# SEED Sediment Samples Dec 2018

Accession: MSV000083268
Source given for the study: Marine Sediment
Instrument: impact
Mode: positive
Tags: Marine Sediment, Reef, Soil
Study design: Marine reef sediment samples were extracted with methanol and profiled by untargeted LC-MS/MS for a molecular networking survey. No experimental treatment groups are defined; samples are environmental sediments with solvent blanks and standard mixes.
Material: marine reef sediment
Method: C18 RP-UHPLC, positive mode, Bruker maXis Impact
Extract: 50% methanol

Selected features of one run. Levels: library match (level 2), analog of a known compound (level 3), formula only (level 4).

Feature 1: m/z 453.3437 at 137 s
100.1121   272 C6H14N+, 101.1151   19, 209.1645   230 C12H21N2O+, 210.1683   33, 227.1750   1000 C12H23N2O2+, 228.1779   155, 229.1807   12.
Annotation: The ion is C24H45N4O4+.

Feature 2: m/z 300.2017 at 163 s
89.0594   1000 C4H9O2+ (piece *CCOCCO), 90.0644   45, 133.0860   483 C6H13O3+ (piece *CCOCCOCCO), 134.0870   52, 161.0123   41, 177.1124   78, 195.1221   61 C8H19O5+ (piece *OCCOCCOCCOCCO), 221.1388   43 C10H21O5+ (piece *CCOCCOCCOCCOCCO).
Annotation: Best structure, with high confidence: Hexaethylene glycol, OCCOCCOCCOCCOCCOCCO (C12H26O7, [M+NH4]+).
Candidates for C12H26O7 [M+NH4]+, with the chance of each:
  91% Hexaethylene glycol, OCCOCCOCCOCCOCCOCCO
  9% not listed

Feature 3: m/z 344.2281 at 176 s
87.0426   25, 89.0601   1000 C4H9O2+, 90.0630   59, 131.0693   19, 133.0862   847 C6H13O3+, 134.0889   57, 161.0637   16, 177.1112   123, 178.1169   23, 183.0751   31, 195.1236   20 C8H19O5+, 239.1486   33, 283.1745   28, 327.2017   103.
Annotation: Tentative: heptaethylene glycol (C14H30O8, [M+NH4]+), OCCOCCOCCOCCOCCOCCOCCO, or a close isomer.

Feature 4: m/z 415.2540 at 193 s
87.0445   34 C4H7O2+, 89.0599   1000 C4H9O2+, 90.0636   44, 107.0718   14, 133.0855   781 C6H13O3+, 134.0899   46, 175.0958   20 C8H15O4+, 177.1120   191 C8H17O4+, 415.2502   14 C18H39O10+ precursor.
Annotation: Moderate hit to Nonaethylene glycol, OCCOCCOCCOCCOCCOCCOCCOCCOCCO; C18H38O10 as [M+H]+. The formula is firmer than the structure.

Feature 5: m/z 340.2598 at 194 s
83.0860   55 C6H11+, 100.1122   740 C6H14N+, 101.1155   52, 114.0914   234 C6H12NO+, 117.1386   96 C6H17N2+, 126.0913   90 C7H12NO+, 182.1541   48 C11H20NO+, 196.1695   499 C12H22NO+, 197.1727   67, 209.1649   113 C12H21N2O+, 210.1489   64 C12H20NO2+, 213.1961   1000 C12H25N2O+, 214.1991   131, 223.1438   56 C12H19N2O2+, 226.1912   221 C12H24N3O+, 322.2488   571 C18H32N3O2+, 323.2516   117, 340.2594   726 C18H34N3O3+ precursor.
Annotation: Likely formula C18H33N3O3 ([M+H]+, ion C18H34N3O3+).
Candidates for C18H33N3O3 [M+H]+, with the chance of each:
  17% O=C1CCCCCNC(=O)CCCCC(=O)NCCCCCCN1 (in silico)
  12% O=C1CCCCCNC(=O)CCCCCNC(=O)CCCCCN1
  71% not listed

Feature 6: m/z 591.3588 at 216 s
87.0442   109 C4H7O2+, 89.0599   828 C4H9O2+ (piece *CCOCCO), 90.0644   36, 115.0744   10, 117.0904   20 C6H13O2+, 131.0707   53 C6H11O3+, 133.0857   1000 C6H13O3+ (piece *CCOCCOCCO), 134.0891   61, 135.0989   10, 175.0959   38 C8H15O4+, 177.1117   344 C8H17O4+ (piece *CCOCCOCCOCCO), 178.1148   27, 219.1221   10, 221.1377   47 C10H21O5+ (piece *CCOCCOCCOCCOCCO), 265.1648   16 C12H25O6+ (piece *CCOCCOCCOCCOCCOCCO), 591.3566   11 C26H55O14+ precursor.
Annotation: C26H54O14, seen as [M+H]+. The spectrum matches HO-PEG13-OH, OCCOCCOCCOCCOCCOCCOCCOCCOCCOCCOCCOCCOCCO (MSI level 2).

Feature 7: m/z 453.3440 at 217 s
100.1122   385 C6H14N+, 128.0704   55 C6H10NO2+, 139.0865   51 C7H11N2O+, 182.1537   275 C11H20NO+, 183.1570   36, 209.1645   549 C12H21N2O+, 210.1489   670 C12H20NO2+, 211.1519   96, 226.1912   207 C12H24N3O+, 227.1767   75, 228.1599   49 C12H22NO3+, 326.2802   229 C18H36N3O2+, 327.2832   52, 336.2282   177 C18H30N3O3+, 337.2307   40, 435.3327   422 C24H43N4O3+, 436.3356   124, 453.3434   1000 C24H45N4O4+ precursor.
Annotation: The ion is C24H45N4O4+.

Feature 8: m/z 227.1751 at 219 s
82.0651   100 C5H8N+, 83.0863   124 C6H11+, 98.0956   80 C6H12N+, 100.0776   78, 100.1123   915 C6H14N+, 111.0447   86 C6H7O2+, 126.0910   129 C7H12NO+, 140.1064   112 C8H14NO+, 141.1145   333, 143.1178   71, 154.1227   696 C9H16NO+, 155.1244   74, 182.1538   1000 C11H20NO+, 199.1801   336 C11H23N2O+, 200.1831   75, 209.1629   97, 210.1516   84, 225.1597   185.
Annotation: The ion is C12H23N2O2+.

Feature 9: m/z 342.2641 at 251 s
81.0703   199 C6H9+, 82.0735   13, 84.0805   84 C5H10N+, 95.0860   83 C7H11+, 102.0897   14, 111.1173   25 C8H15+, 121.1003   46 C9H13+, 123.1166   575 C9H15+, 124.1197   51, 139.1107   47 C9H15O+, 140.1427   271 C9H18N+, 141.1472   15, 166.9419   22, 168.8593   14, 185.1155   73, 203.1272   42 C10H19O4+, 342.2629   1000 C19H36NO4+ precursor.
Annotation: The ion is C19H36NO4+.

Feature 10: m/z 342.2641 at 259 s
58.0688   36, 67.0539   21, 81.0710   256, 82.0741   19, 84.0813   140 C5H10N+, 93.0709   28, 95.0851   132 C7H11+, 97.1005   33 C7H13+, 105.0712   28, 121.1011   57 C9H13+, 123.1170   806 C9H15+, 124.1204   120, 139.1120   67 C9H15O+, 140.1434   295 C9H18N+, 141.1450   27, 185.1142   49, 203.1281   29, 342.2633   1000 C19H36NO4+ precursor.
Annotation: The ion is C19H36NO4+.

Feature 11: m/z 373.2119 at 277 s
81.0699   45 C6H9+, 95.0850   83 C7H11+, 121.0315   22, 137.1322   191 C10H17+, 138.1346   20, 149.0231   1000 C8H5O3+, 150.0262   74, 154.1586   33, 166.0498   179 C8H8NO3+, 167.0533   19, 178.0486   37, 202.0494   25, 284.1638   15, 302.1754   48 C18H24NO3+, 303.1795   11, 355.2006   59 C21H27N2O3+, 356.2068   14, 373.2101   37 C21H29N2O4+ precursor.
Annotation: Likely formula C21H28N2O4 ([M+H]+, ion C21H29N2O4+).

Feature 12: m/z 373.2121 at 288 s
81.0693   83 C6H9+, 84.0447   59 C4H6NO+, 95.0856   186 C7H11+, 137.1324   805 C10H17+, 138.1352   97, 148.0392   31, 149.0231   1000 C8H5O3+, 150.0263   61, 154.1585   35, 165.0652   33, 166.0495   295 C8H8NO3+, 178.0492   47 C9H8NO3+, 208.1691   88 C13H22NO+, 284.1644   32, 301.1890   82, 302.1742   145 C18H24NO3+, 355.2021   304 C21H27N2O3+, 373.2104   163 C21H29N2O4+ precursor.
Annotation: Likely formula C21H28N2O4 ([M+H]+, ion C21H29N2O4+).

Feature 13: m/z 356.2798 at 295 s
58.0666   35, 67.0547   21, 79.0544   34 C6H7+, 81.0703   292 C6H9+, 84.0805   129 C5H10N+, 95.0856   65 C7H11+, 121.1017   72 C9H13+, 123.0841   22, 123.1168   747 C9H15+, 124.1205   54, 139.1118   127 C9H15O+, 140.1426   204 C9H18N+, 149.0966   27, 158.1534   21, 185.1176   22, 199.1317   38, 217.1437   80 C11H21O4+, 356.2798   1000 C20H38NO4+ precursor.
Annotation: Likely formula C20H37NO4 ([M+H]+, ion C20H38NO4+).
Candidates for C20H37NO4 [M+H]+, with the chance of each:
  20% COC(=O)CCCCCCCCC(=O)OC1CC(C)(C)NC(C)(C)C1 (in silico)
  80% not listed

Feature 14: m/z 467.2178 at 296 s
81.0697   48 C6H9+, 95.0857   70 C7H11+, 137.1323   309 C10H17+, 148.0394   110 C8H6NO2+, 149.0231   1000 C8H5O3+, 150.0269   97, 154.1589   95 C10H20N+, 166.0496   305 C8H8NO3+, 167.0527   38, 178.0499   66 C9H8NO3+, 284.1640   191 C18H22NO2+, 285.1670   44, 296.0560   37, 302.1753   98 C18H24NO3+, 314.0653   53 C16H12NO6+, 449.2061   92 C26H29N2O5+, 450.2103   36, 467.2165   43 C26H31N2O6+ precursor.
Annotation: Likely formula C26H30N2O6 ([M+H]+, ion C26H31N2O6+).

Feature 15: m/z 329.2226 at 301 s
77.0385   21, 81.0699   59 C6H9+, 95.0856   83 C7H11+, 105.0335   1000 C7H5O+, 106.0372   71, 122.0595   147 C7H8NO+, 134.0595   77 C8H8NO+, 137.1320   245 C10H17+, 138.1356   28, 154.1600   81, 207.1871   17, 258.1848   108 C17H24NO+, 329.2206   75 C20H29N2O2+ precursor.
Annotation: Likely formula C20H28N2O2 ([M+H]+, ion C20H29N2O2+).
Candidates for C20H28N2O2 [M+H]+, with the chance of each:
  17% C=CC(=O)NC1CC(C)(C)CC(C)(CNC(=O)c2ccccc2)C1 (in silico)
  83% not listed

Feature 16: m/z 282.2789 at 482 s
69.0703   606 C5H9+, 81.0702   411 C6H9+, 83.0859   1000 C6H11+, 93.0699   594 C7H9+, 95.0856   667 C7H11+, 97.0648   564 C6H9O+, 97.1010   899 C7H13+, 100.0756   581 C5H10NO+, 107.0856   583 C8H11+, 109.1012   338 C8H13+, 111.0806   436 C7H11O+, 114.0914   435 C6H12NO+, 121.1009   602 C9H13+, 125.0961   333 C8H13O+, 135.1166   796 C10H15+, 149.1321   537 C11H17+, 240.2681   435 C16H34N+, 282.2783   436 C18H36NO+ precursor.
Annotation: The ion is C18H36NO+. Likely class: Fatty Acyls.

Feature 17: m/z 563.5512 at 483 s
83.0859   73 C6H11+, 95.0858   54 C7H11+, 97.1012   110 C7H13+, 100.0759   54 C5H10NO+, 111.1167   90 C8H15+, 114.0913   86 C6H12NO+, 121.1010   73 C9H13+, 128.1069   76 C7H14NO+, 135.1168   119 C10H15+, 142.1223   59 C8H16NO+, 149.1322   102 C11H17+, 163.1477   66 C12H19+, 247.2418   269 C18H31+, 248.2452   54, 265.2526   267 C18H33O+, 266.2558   58, 282.2789   1000 C18H36NO+, 283.2824   207.
Annotation: The ion is C36H71N2O2+.

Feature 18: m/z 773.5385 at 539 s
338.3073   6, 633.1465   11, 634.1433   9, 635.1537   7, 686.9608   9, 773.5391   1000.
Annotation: Unassigned.

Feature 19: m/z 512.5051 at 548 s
88.0746   42, 228.2318   65 C14H30NO+, 256.2632   1000 C16H34NO+, 257.2672   254, 274.2752   73, 283.2635   706 C18H35O2+, 284.2662   125, 284.8143   57, 509.3815   47, 510.3453   168, 510.8510   119, 512.5041   802 C32H66NO3+ precursor.
Annotation: The ion is C32H66NO3+. Likely class: Fatty Acyls.

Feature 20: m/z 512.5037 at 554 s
71.0857   13, 88.0771   19, 102.0920   19, 184.8859   13, 228.2365   29, 256.2640   1000 C16H34NO+, 257.2654   130, 274.2752   90, 275.2772   16, 283.2635   725 C18H35O2+, 284.2678   121, 311.2929   38, 312.2949   16, 512.5042   727 C32H66NO3+ precursor.
Annotation: The ion is C32H66NO3+.

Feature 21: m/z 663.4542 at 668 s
136.0622   20, 363.1729   13, 383.1427   81, 384.1425   13, 439.2032   329 C26H32O4P+, 440.2067   102, 495.2660   1000 C30H40O4P+, 496.2700   353, 497.2706   38, 551.2284   12, 551.3292   652 C34H48O4P+, 552.3325   271, 553.3378   45, 607.3906   460 C38H56O4P+, 608.3934   160, 609.3989   42, 663.4502   136 C42H64O4P+ precursor.
Annotation: Level 2: Tris(2,4-di-tert-butylphenyl)phosphate | C42H63O4P | [M+H]+ | CC(C)(C)c1ccc(OP(=O)(Oc2ccc(C(C)(C)C)cc2C(C)(C)C)Oc2ccc(C(C)(C)C)cc2C(C)(C)C)c(C(C)(C)C)c1

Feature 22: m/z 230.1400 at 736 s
66.0339   40 C4H4N+, 82.0694   37, 107.0602   465 C6H7N2+, 108.0638   41, 118.9429   36, 118.9680   73, 124.0867   458 C6H10N3+, 125.0845   44, 147.0908   64 C9H11N2+, 148.0866   423 C8H10N3+, 149.0830   208 C7H9N4+, 172.0862   63 C10H10N3+, 189.1163   80, 230.1396   1000 C12H16N5+ precursor.
Annotation: The ion is C12H16N5+.
